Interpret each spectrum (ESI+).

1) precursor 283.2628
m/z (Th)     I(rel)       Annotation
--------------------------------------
67.053       54           C5H7+
69.069       72           C5H9+
71.085       20           C5H11+
73.064       15           C4H9O+
79.053       85           C6H7+
81.069       70           C6H9+
82.072       20
83.084       100          C6H11+
91.052       35
93.069       97           C7H9+
95.084       80           C7H11+
96.088       15
97.063       60           C6H9O+
97.100       36           C7H13+
107.083      75           C8H11+
109.099      51           C8H13+
111.080      23           C7H11O+
121.099      73           C9H13+
125.094      17           C8H13O+
135.115      33           C10H15+
139.110      16           C9H15O+
149.130      39
Result: Ion formula C18H35O2+; adduct and structure open. Confidence 1.00. Elutes at 428 s.

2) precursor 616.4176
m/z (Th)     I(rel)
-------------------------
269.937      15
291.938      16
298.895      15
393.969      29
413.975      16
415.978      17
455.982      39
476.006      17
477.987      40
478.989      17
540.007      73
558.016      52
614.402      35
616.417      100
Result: No confident match or formula. Elutes at 438 s.

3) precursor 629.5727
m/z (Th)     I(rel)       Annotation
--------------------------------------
95.085       3
97.100       3
109.100      4
121.100      7            C9H13+
123.116      3
125.094      4            C8H13O+
135.115      9            C10H15+
149.131      8            C11H17+
153.127      5            C10H17O+
163.147      6            C12H19+
167.141      4
177.163      5            C13H21+
185.152      3
191.179      4
195.173      3
199.169      3
247.241      44           C18H31+
248.245      8
265.251      56           C18H33O+
266.255      13
297.278      100          C19H37O2+
298.281      21
Result: Ion formula C38H77O6+; adduct and structure open. Confidence 0.99. Elutes at 487 s.

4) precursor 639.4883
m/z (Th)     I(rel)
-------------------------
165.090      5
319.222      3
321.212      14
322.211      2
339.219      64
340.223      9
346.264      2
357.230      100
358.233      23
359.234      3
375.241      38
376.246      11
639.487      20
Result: Not annotated. Elutes at 430 s.

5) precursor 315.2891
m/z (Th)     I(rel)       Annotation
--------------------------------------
67.053       40           C5H7+
69.069       54           C5H9+
79.053       58           C6H7+
81.069       72           C6H9+
83.048       21           C5H7O+
83.085       100          C6H11+
91.053       29           C7H7+
93.069       99           C7H9+
94.072       18
95.084       77           C7H11+
97.063       50           C6H9O+
97.100       86           C7H13+
105.070      17           C8H9+
107.084      52           C8H11+
109.099      36           C8H13+
111.082      27
121.100      90           C9H13+
122.104      19
125.096      25           C8H13O+
135.116      93           C10H15+
149.131      38           C11H17+
163.146      26           C12H19+
Result: Likely formula C19H38O3 ([M+H]+, ion C19H39O3+). Confidence 0.91. Elutes at 488 s.

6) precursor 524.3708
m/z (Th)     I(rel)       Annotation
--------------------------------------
86.095       7            C5H12N+
98.985       3
104.105      22           C5H14NO+
106.048      2
121.104      2
125.000      3
137.059      3
184.072      100          C5H15NO4P+
185.078      9
186.078      3
341.305      11
357.280      3
506.358      5            C26H53NO6P+
524.375      7
Result: Lipid: LPC 18:0 (C26H54NO7P, [M+H]+). Branching and the place of the chain on the backbone are not determined. Elutes at 425 s.

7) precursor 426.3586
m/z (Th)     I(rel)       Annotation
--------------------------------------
85.027       100          C4H5O2+
86.030       10
120.084      5
136.119      6
144.100      12           C7H14NO2+
163.149      6
296.948      5
367.278      6            C22H39O4+
426.360      52
Result: Lipid: CAR 18:1 (C25H47NO4, [M+H]+). Elutes at 417 s.

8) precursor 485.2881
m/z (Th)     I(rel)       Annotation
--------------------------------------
71.084       4
83.084       3
85.099       4
86.094       2
95.082       5
97.101       4
98.983       12
104.106      5
109.101      5            C8H13+
123.114      3
155.009      14           C3H8O5P+
173.019      5            C3H10O6P+
184.071      7
239.237      4            C16H31O+
313.273      100          C19H37O3+
314.276      23
315.278      3
Result: C22H45O9P, [M+H]+: LPG 16:0 or an isomer (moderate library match). Branching and the place of the chain on the backbone are not determined. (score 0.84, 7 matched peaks). Elutes at 403 s.

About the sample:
Organism or sample type: Homo sapiens
Mass spectrometer: maXis
Preparation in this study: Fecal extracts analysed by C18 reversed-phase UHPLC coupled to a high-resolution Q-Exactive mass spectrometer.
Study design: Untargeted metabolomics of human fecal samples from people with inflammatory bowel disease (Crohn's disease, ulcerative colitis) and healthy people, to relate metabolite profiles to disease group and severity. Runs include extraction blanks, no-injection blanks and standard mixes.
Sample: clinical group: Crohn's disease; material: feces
Project: IBD Severity Part 2 Human Samples
